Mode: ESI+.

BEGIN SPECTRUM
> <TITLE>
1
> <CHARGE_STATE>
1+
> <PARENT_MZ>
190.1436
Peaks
190.1436   100 (C9H20NO3+ precursor)
172.0967   1
159.0763   1
144.1382   14 (C8H18NO+ (CH2O2 lost))
144.1131   2
144.1020   10 (C7H14NO2+ (C2H6O lost))
131.0702   1 (C6H11O3+ (C3H9N lost))
131.0338   3
130.0865   1 (C6H12NO2+ (C3H8O lost))
130.0497   2
126.0913   5 (C7H12NO+ (C2H8O2 lost))
113.0789   1
112.0757   1 (C6H10NO+ (C3H10O2 lost))
102.0912   1 (C5H12NO+ (C4H8O2 lost))
101.0596   3 (C5H9O2+ (C4H11NO lost))
98.0962   1 (C6H12N+ (C3H8O3 lost))
90.0548   1 (C3H8NO2+)
85.0649   10 (C5H9O+)
85.0285   5 (C4H5O2+)
84.9598   2
84.0807   3 (C5H10N+)
84.0447   1 (C4H6NO+)
END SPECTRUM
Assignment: C9H20NO3+; most likely C9H19NO3 as [M+H]+. No structure assigned. Likely class: Carboxylic acids and derivatives. Estimated probability 0.91. It comes off at 0.3 min.
Possible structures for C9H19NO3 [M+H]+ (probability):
- CC(C)CC(NC(C)CO)C(=O)O: 18%
- none of these: 82%

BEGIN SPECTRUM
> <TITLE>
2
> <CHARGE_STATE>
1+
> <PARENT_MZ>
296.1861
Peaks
296.1859   21 (C16H26NO4+ precursor)
278.1750   100 (C16H24NO3+ (H2O lost))
260.1646   3
250.1804   23 (C15H24NO2+ (CH2O2 lost))
234.1852   9 (C15H24NO+ (CH2O3 lost))
110.0962   4 (C7H12N+)
END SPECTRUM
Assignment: Composition C16H26NO4+; not identified further. Estimated probability 1.00. It comes off at 2.7 min.
Possible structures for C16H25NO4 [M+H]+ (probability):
- CC(C)C1C(O)OC(=O)C1C1CCC2CN(C)C(=O)C21C: 8%
- CCCCCCCC1C(C(=O)O)=C(C)NC(C)=C1C(=O)O: 6%
- none of these: 86%

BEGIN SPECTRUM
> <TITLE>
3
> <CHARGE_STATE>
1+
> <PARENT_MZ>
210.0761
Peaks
210.0760   55 (C10H12NO4+ precursor)
151.0866   3
131.0338   11 (C5H7O4+ (C5H5N lost))
85.0285   54 (C4H5O2+)
80.0496   100 (C5H6N+)
END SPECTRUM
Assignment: C10H12NO4+; most likely C10H12NO4 as [M]+. No structure assigned. Estimated probability 0.92. It comes off at 0.3 min.
Possible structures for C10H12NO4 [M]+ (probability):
- O=C(O)CCC(C(=O)O)[n+]1ccccc1 (in silico): 22%
- none of these: 78%

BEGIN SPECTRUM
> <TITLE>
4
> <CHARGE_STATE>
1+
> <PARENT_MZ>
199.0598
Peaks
199.0579   4 (C9H11O5+ precursor)
167.0337   23 (C8H7O4+ (CH4O lost))
157.0491   4
139.0388   100 (C7H7O3+ (C2H4O2 lost))
111.0439   5 (C6H7O2+ (C3H4O3 lost))
109.0283   11 (C6H5O2+ (C3H6O3 lost))
95.0490   19 (C6H7O+)
END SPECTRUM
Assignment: C9H11O5+; most likely C9H10O5 as [M+H]+. No structure assigned. Estimated probability 0.88. It comes off at 0.7 min.

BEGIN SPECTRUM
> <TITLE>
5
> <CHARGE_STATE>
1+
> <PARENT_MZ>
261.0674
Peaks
261.0668   100 (C11H14N2NaO2S+ precursor)
237.9081   4
217.0772   11 (C10H14N2NaS+ (CO2 lost))
END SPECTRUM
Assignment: Composition C11H14N2NaO2S+; not identified further. This ion alone may not settle the call. Estimated probability 0.93. It comes off at 2.7 min.

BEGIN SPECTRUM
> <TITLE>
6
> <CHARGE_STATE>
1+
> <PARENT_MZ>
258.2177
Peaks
258.2173   100 (C13H28N3O2+ precursor)
241.1906   5 (C13H25N2O2+ (NH3 lost))
217.0370   2
216.9504   5
198.0877   3
171.0625   10
155.0678   3
142.1224   12 (C8H16NO+)
128.1069   30 (C7H14NO+)
128.0702   4 (C6H10NO2+)
114.0912   3 (C6H12NO+)
105.0696   2
100.0756   67 (C5H10NO+)
END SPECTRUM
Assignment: C13H28N3O2+; most likely C13H27N3O2 as [M+H]+. No structure assigned. Estimated probability 0.83. It comes off at 0.5 min.
Possible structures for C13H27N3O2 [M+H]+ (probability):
- CCCC(=O)NCCCCNCCCNC(C)=O (in silico): 12%
- CCCC(=O)NCCCNCCCCNC(C)=O (in silico): 7%
- none of these: 81%

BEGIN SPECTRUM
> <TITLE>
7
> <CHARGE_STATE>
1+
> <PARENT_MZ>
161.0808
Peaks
161.0799   17 (C7H13O4+ precursor)
120.0807   5
114.9656   5
113.9636   4
105.0548   3
102.0630   3
101.0790   23
100.0759   10
87.0441   100 (C4H7O2+ (C3H6O2 lost))
86.0599   6
75.0442   9 (C3H7O2+ (C4H6O2 lost))
END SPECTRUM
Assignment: C7H13O4+; most likely C7H12O4 as [M+H]+. No structure assigned. Estimated probability 0.91. It comes off at 0.5 min.

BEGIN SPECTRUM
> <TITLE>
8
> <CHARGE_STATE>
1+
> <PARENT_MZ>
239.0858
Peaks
239.0851   100 (C11H15N2O2S+ precursor)
195.0951   17 (C10H15N2S+ (CO2 lost))
193.0794   1
178.0678   1 (C10H12NS+ (CH3NO2 lost))
167.0639   9 (C8H11N2S+ (C3H4O2 lost))
166.0685   20 (C9H12NS+ (C2H3NO2 lost))
162.1152   12 (C10H14N2+•)
161.1073   8 (C10H13N2+ (CH2O2S lost))
152.0528   1 (C8H10NS+ (C3H5NO2 lost))
139.0334   1
135.0913   1 (C8H11N2+)
134.0964   1 (C9H12N+)
133.0879   1
130.0653   1
126.0373   1
97.0102   1 (C5H5S+)
89.0595   1
80.0497   1 (C5H6N+)
END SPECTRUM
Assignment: Composition C11H15N2O2S+; not identified further. Estimated probability 0.96. It comes off at 2.6 min.

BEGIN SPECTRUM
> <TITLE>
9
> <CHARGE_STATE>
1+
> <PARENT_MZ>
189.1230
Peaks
189.1230   59 (C8H17N2O3+ precursor)
179.0223   10
172.0967   61 (C8H14NO3+ (NH3 lost))
171.1120   8 (C8H15N2O2+ (H2O lost))
154.0864   16 (C8H12NO2+ (H2O + NH3 lost))
153.0548   11
147.1125   7 (C6H15N2O2+ (C2H2O lost))
143.1173   8 (C7H15N2O+ (CH2O2 lost))
130.0860   28 (C6H12NO2+ (C2H5NO lost))
130.0496   13 (C5H8NO3+ (C3H9N lost))
129.1021   54 (C6H13N2O+ (C2H4O2 lost))
126.0911   18 (C7H12NO+ (CH5NO2 lost))
125.0597   18 (C7H9O2+ (CH8N2O lost))
119.0014   8
118.0859   6 (C5H12NO2+ (C3H5NO lost))
112.0756   100 (C6H10NO+ (C2H7NO2 lost))
111.0440   53 (C6H7O2+ (C2H10N2O lost))
100.9910   14
86.0965   77 (C5H12N+)
86.0600   8 (C4H8NO+)
84.9598   16
84.0808   39 (C5H10N+)
END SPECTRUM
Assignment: C8H17N2O3+; most likely C8H16N2O3 as [M+H]+. No structure assigned. Likely class: Carboxylic acids and derivatives. Estimated probability 0.93. It comes off at 0.4 min.
Possible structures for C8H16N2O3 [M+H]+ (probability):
- N-alpha-acetyllysine, CC(=O)NC(CCCCN)C(=O)O: 16%
- none of these: 84%

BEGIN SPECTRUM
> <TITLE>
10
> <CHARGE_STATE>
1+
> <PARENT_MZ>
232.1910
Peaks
232.1906   5 (C12H26NO3+ precursor)
214.1801   61 (C12H24NO2+ (H2O lost))
168.1747   100 (C11H22N+ (CH2O2 + H2O lost))
151.1482   5 (C11H19+ (CH7NO3 lost))
109.1011   4 (C8H13+)
95.0855   18 (C7H11+)
81.0700   5 (C6H9+)
END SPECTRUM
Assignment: C12H26NO3+; most likely C12H25NO3 as [M+H]+. No structure assigned. Likely class: Carboxylic acids and derivatives. Estimated probability 1.00. It comes off at 3.0 min.
Possible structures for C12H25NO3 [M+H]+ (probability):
- 2-amino-3-hydroxydodecanoic acid, CCCCCCCCCC(O)C(N)C(=O)O: 30%
- 2-amino-12-hydroxydodecanoic acid, NC(CCCCCCCCCCO)C(=O)O: 9%
- 2-amino-5-hydroxydodecanoic acid, CCCCCCCC(O)CCC(N)C(=O)O: 6%
- CC(O)CCCCCCCCC(N)C(=O)O (in silico): 4%
- none of these: 51%

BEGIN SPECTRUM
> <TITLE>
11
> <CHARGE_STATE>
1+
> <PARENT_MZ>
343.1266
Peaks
343.1260   64 (C16H20N2NaO5+ precursor)
325.1162   100 (C16H18N2NaO4+ (H2O lost))
281.1260   40 (C15H18N2NaO2+ (CH2O3 lost))
249.2458   6
200.2076   6
135.0394   6 (C3H7N2O4+)
106.9176   5
99.8549   6
END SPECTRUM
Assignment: Composition C16H20N2NaO5+; not identified further. This ion alone may not settle the call. Estimated probability 0.98. It comes off at 2.9 min.

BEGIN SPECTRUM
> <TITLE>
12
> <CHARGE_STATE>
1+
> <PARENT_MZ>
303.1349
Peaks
303.1361   10 (C16H19N2O4+ precursor)
285.1234   50 (C16H17N2O3+ (H2O lost))
257.1285   100 (C15H17N2O2+ (CH2O2 lost))
243.1129   17 (C14H15N2O2+ (C2H4O2 lost))
229.1335   20 (C14H17N2O+ (C2H2O3 lost))
212.1072   3
END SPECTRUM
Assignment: Composition C16H19N2O4+; not identified further. Estimated probability 1.00. It comes off at 3.1 min.

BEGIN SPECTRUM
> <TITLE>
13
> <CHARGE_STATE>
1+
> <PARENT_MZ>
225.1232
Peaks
225.1233   100 (C11H17N2O3+ precursor)
207.1129   12 (C11H15N2O2+ (H2O lost))
207.0503   1
202.0554   1
197.1282   4 (C10H17N2O2+ (CO lost))
192.0192   2
179.1176   2 (C10H15N2O+ (CH2O2 lost))
174.0605   1
163.1230   2 (C10H15N2+ (CH2O3 lost))
162.0578   2
161.1074   3 (C10H13N2+ (CH2O2 + H2O lost))
135.0915   4 (C8H11N2+ (C3H6O3 lost))
128.9503   2
128.0708   8 (C6H10NO2+ (C5H7NO lost))
120.0807   5 (C8H10N+)
114.0551   1 (C5H8NO2+)
112.0872   1
98.0600   10 (C5H8NO+)
84.0809   3 (C5H10N+)
82.0653   2 (C5H8N+)
80.0495   1 (C5H6N+)
75.1000   1
END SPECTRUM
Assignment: Composition C11H17N2O3+; not identified further. Estimated probability 0.99. It comes off at 0.4 min.

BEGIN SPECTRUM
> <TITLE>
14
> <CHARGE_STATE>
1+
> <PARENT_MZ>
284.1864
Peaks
284.1859   65 (C15H26NO4+ precursor)
266.1751   100 (C15H24NO3+ (H2O lost))
261.0052   10
256.1910   11 (C14H26NO3+ (CO lost))
253.1429   7 (C14H21O4+ (CH5N lost))
252.1594   9 (C14H22NO3+ (CH4O lost))
248.1642   8 (C15H22NO2+ (2 H2O lost))
242.9948   6
234.1487   32 (C14H20NO2+ (CH6O2 lost))
216.1393   4
206.1547   14 (C13H20NO+ (C2H6O3 lost))
189.1275   5 (C13H17O+ (C2H9NO3 lost))
178.1613   3
161.1325   10 (C12H17+)
150.0913   3
136.0753   3
124.0755   11 (C7H10NO+)
122.0600   9 (C7H8NO+)
110.0600   7 (C6H8NO+)
107.0853   3
96.0445   4
95.0855   4 (C7H11+)
END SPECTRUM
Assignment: Composition C15H26NO4+; not identified further. Estimated probability 0.99. It comes off at 2.8 min.

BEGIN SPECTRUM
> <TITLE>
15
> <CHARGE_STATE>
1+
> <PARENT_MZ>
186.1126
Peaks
186.1120   16 (C9H16NO3+ precursor)
140.1069   5 (C8H14NO+ (CH2O2 lost))
128.9506   5
128.0704   100 (C6H10NO2+ (C3H6O lost))
126.0550   5 (C6H8NO2+ (C3H8O lost))
114.0549   24 (C5H8NO2+ (C4H8O lost))
82.0652   11 (C5H8N+)
END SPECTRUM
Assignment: Composition C9H16NO3+; not identified further. Likely class: Carboxylic acids and derivatives. Estimated probability 1.00. It comes off at 0.5 min.

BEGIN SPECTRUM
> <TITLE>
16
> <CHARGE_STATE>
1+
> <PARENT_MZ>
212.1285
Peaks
212.1287   100 (C11H18NO3+ precursor)
194.1164   11
184.1332   30 (C10H18NO2+ (CO lost))
166.1224   4 (C10H16NO+ (CH2O2 lost))
138.0917   6
128.0706   81 (C6H10NO2+ (C5H8O lost))
124.0758   50 (C7H10NO+ (C4H8O2 lost))
119.0608   5
110.0604   4 (C6H8NO+)
102.9843   3
100.0758   68 (C5H10NO+)
95.0607   3
89.0601   4
88.9529   3
86.0601   4 (C4H8NO+)
85.0649   17 (C5H9O+)
82.0651   5 (C5H8N+)
END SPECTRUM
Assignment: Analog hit: Alaremycin 2 | CC(=O)NC(C)C(=O)CCC(=O)O | [M+H-H2O]+ | delta +42.0470 | +C3H6. That gives C11H18NO3+. The scaffold is a hypothesis. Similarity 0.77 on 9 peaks. It comes off at 2.5 min.

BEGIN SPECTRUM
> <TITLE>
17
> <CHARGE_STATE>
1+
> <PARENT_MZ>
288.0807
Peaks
288.0804   100 (C14H14N3O2S+ precursor)
270.0696   72 (C14H12N3OS+ (H2O lost))
270.0403   3
242.0746   4 (C13H12N3S+ (CH2O2 lost))
228.0587   27 (C12H10N3S+ (C2H4O2 lost))
188.0678   2
171.0218   7 (C6H7N2O2S+)
153.0119   6 (C6H5N2OS+)
127.0328   4 (C5H7N2S+)
125.0169   5 (C5H5N2S+)
117.0573   32 (C8H7N+•)
END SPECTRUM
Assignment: C14H14N3O2S+; most likely C14H13N3O2S as [M+H]+. No structure assigned. Estimated probability 1.00. It comes off at 2.6 min.

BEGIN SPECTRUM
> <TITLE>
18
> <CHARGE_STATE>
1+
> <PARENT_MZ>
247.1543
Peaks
229.1435   32 (C12H21O4+ (H2O lost))
193.1223   22 (C12H17O2+ (3 H2O lost))
183.1379   22 (C11H19O2+ (CH2O2 + H2O lost))
175.1118   20 (C12H15O+ (H8O4 lost))
165.1274   52 (C11H17O+ (CH6O4 lost))
155.1429   15 (C10H19O+ (C2H4O4 lost))
147.1167   100 (C11H15+)
145.0495   20 (C6H9O4+)
135.1167   10 (C10H15+)
133.1012   9 (C10H13+)
127.0389   11 (C6H7O3+)
123.1168   10 (C9H15+)
121.1011   11 (C9H13+)
119.0855   17 (C9H11+)
109.1012   34 (C8H13+)
107.0855   12 (C8H11+)
105.0698   31 (C8H9+)
99.0441   14 (C5H7O2+)
95.0855   32 (C7H11+)
93.0700   11 (C7H9+)
91.0542   15 (C7H7+)
81.0700   34 (C6H9+)
END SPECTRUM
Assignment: C12H23O5+; most likely C12H22O5 as [M+H]+. No structure assigned. Estimated probability 0.95. It comes off at 2.7 min.
Possible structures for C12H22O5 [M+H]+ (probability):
- 3-hydroxydodecanedioic acid, O=C(O)CCCCCCCCC(O)CC(=O)O: 30%
- 6-hydroxydodecanedioic acid, O=C(O)CCCCCC(O)CCCCC(=O)O: 8%
- 5-hydroxydodecanedioic acid, O=C(O)CCCCCCC(O)CCCC(=O)O: 5%
- none of these: 57%

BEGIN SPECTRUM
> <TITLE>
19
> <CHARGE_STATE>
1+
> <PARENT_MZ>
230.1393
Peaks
230.1388   4 (C11H20NO4+ precursor)
212.1281   76 (C11H18NO3+ (H2O lost))
184.1331   18 (C10H18NO2+ (CH2O2 lost))
172.1331   100 (C9H18NO2+ (C2H2O2 lost))
154.1226   45 (C9H16NO+ (C2H4O3 lost))
146.0811   67 (C6H12NO3+ (C5H8O lost))
130.0860   7 (C6H12NO2+)
129.0544   4 (C6H9O3+)
128.0705   78 (C6H10NO2+)
127.0321   3
111.0441   4 (C6H7O2+)
110.0599   4 (C6H8NO+)
109.1012   11 (C8H13+)
100.0757   26 (C5H10NO+)
85.0649   21 (C5H9O+)
82.0653   3
END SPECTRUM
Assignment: C11H20NO4+; most likely C11H19NO4 as [M+H]+. No structure assigned. Estimated probability 0.94. It comes off at 2.4 min.

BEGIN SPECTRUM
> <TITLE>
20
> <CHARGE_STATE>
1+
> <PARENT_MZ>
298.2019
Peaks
298.2014   72 (C16H28NO4+ precursor)
266.1749   100 (C15H24NO3+ (CH4O lost))
248.1641   12 (C15H22NO2+ (CH6O2 lost))
238.1801   3
234.1859   3
234.1493   14 (C14H20NO2+ (C2H8O2 lost))
229.0747   4
216.1382   4 (C14H18NO+ (C2H10O3 lost))
206.1541   6 (C13H20NO+ (C3H8O3 lost))
124.0758   12 (C7H10NO+)
122.0601   4
110.0599   4
END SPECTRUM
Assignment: C16H28NO4+; most likely C16H27NO4 as [M+H]+. No structure assigned. Estimated probability 0.89. It comes off at 3.1 min.

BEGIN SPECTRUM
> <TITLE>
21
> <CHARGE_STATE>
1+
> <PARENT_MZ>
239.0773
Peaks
239.0792   7 (C9H11N4O4+ precursor)
221.0911   11
221.0670   100 (C9H9N4O3+ (H2O lost))
203.0556   8 (C9H7N4O2+ (2 H2O lost))
193.0978   6
182.0813   5
179.0562   82 (C7H7N4O2+ (C2H4O2 lost))
165.0541   4
136.0753   13 (C8H10NO+)
89.0597   4
END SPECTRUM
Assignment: C9H11N4O4+; most likely C9H10N4O4 as [M+H]+. No structure assigned. Estimated probability 0.97. It comes off at 0.5 min.
Possible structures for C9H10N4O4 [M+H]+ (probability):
- 6-[(1S,2R)-1,2-dihydroxypropyl]-1H-pteridine-2,4-dione, CC(O)C(O)c1cnc2[nH]c(=O)[nH]c(=O)c2n1: 7%
- O=c1[nH]c(C2OCC(O)C2O)nc2nc[nH]c12: 4%
- none of these: 89%

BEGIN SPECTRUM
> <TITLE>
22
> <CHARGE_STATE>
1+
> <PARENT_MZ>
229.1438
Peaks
229.1444   17 (C12H21O4+ precursor)
193.1223   15 (C12H17O2+ (2 H2O lost))
183.1380   17 (C11H19O2+ (CH2O2 lost))
175.1117   16 (C12H15O+ (3 H2O lost))
165.1273   38 (C11H17O+ (CH2O2 + H2O lost))
155.1430   40 (C10H19O+ (C2H2O3 lost))
147.1167   100 (C11H15+ (CH6O4 lost))
145.0496   14 (C6H9O4+ (C6H12 lost))
135.1167   9 (C10H15+ (C2H6O4 lost))
127.0388   14 (C6H7O3+)
123.1168   13 (C9H15+)
121.1011   12 (C9H13+)
119.0855   18 (C9H11+)
109.1012   31 (C8H13+)
107.0855   11 (C8H11+)
105.0699   32 (C8H9+)
99.0440   12 (C5H7O2+)
95.0855   41 (C7H11+)
93.0698   10 (C7H9+)
91.0542   13 (C7H7+)
81.0700   40 (C6H9+)
79.0544   9 (C6H7+)
END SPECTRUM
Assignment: Composition C12H21O4+; not identified further. Estimated probability 1.00. Co-elutes with scan 18, which gives this ion as a fragment: possibly formed in the source. It comes off at 2.7 min.

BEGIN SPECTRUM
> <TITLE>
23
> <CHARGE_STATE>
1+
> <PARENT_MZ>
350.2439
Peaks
332.2329   66 (C19H30N3O2+ (H2O lost))
251.1754   30 (C14H23N2O2+ (C5H9NO lost))
247.1448   10 (C14H19N2O2+)
233.1650   42 (C14H21N2O+)
219.1492   44 (C13H19N2O+)
213.1597   7 (C11H21N2O2+)
120.0808   98 (C8H10N+)
114.0913   25 (C6H12NO+)
104.1070   100 (C5H14NO+)
86.0965   5 (C5H12N+)
END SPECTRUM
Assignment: C19H32N3O3+; most likely C19H31N3O3 as [M+H]+. No structure assigned. Estimated probability 0.99. It comes off at 3.0 min.
Possible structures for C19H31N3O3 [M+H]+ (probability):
- CC(C)C(CO)NC(=O)C(Cc1ccccc1)NC(=O)C(N)C(C)C (in silico): 12%
- none of these: 88%

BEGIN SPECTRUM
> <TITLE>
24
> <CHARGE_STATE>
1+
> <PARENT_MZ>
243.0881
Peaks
243.0877   100 (C12H11N4O2+ precursor)
218.0930   1
216.0769   15 (C11H10N3O2+ (HCN lost))
200.0812   3 (C11H10N3O+ (HNCO lost))
198.8440   1
198.0661   2 (C11H8N3O+ (CH3NO lost))
190.0985   1
174.1025   1
172.0869   14 (C10H10N3+ (C2HNO2 lost))
161.0954   1
145.0764   1
END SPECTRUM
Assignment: [M+H]+, C12H10N4O2, Cc1cc2nc3[nH]c(=O)[nH]c(=O)c3nc2cc1C, lumichrome [level 2]. Class: Pteridines and derivatives. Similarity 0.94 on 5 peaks. It comes off at 2.9 min.

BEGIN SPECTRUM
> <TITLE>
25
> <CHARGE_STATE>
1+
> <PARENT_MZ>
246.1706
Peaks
211.1329   100 (C12H19O3+ (H2O + NH3 lost))
193.1225   6 (C12H17O2+ (2 H2O + NH3 lost))
183.1380   67 (C11H19O2+ (CH5NO2 lost))
175.1114   4 (C12H15O+ (H9NO3 lost))
165.1273   14 (C11H17O+ (CH7NO3 lost))
151.1115   6 (C10H15O+ (C2H9NO3 lost))
147.1168   14 (C11H15+ (CH9NO4 lost))
133.1012   3
111.1168   4
111.0805   6 (C7H11O+)
107.0854   4
105.0699   3
101.0234   4 (C4H5O3+)
81.0701   4
END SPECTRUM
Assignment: C12H24NO4+; most likely C12H20O4 as [M+NH4]+. No structure assigned. Estimated probability 0.99. It comes off at 3.1 min.

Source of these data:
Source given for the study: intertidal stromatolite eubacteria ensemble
MS platform: Q Exactive
Preparation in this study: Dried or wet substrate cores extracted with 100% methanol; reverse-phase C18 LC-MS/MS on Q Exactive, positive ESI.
Extract: methanol (100%)
Core depth: middle
Method: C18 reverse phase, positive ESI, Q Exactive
Setting: Middle of pool
Material: stromatolite substrate core
Time: day 2
Data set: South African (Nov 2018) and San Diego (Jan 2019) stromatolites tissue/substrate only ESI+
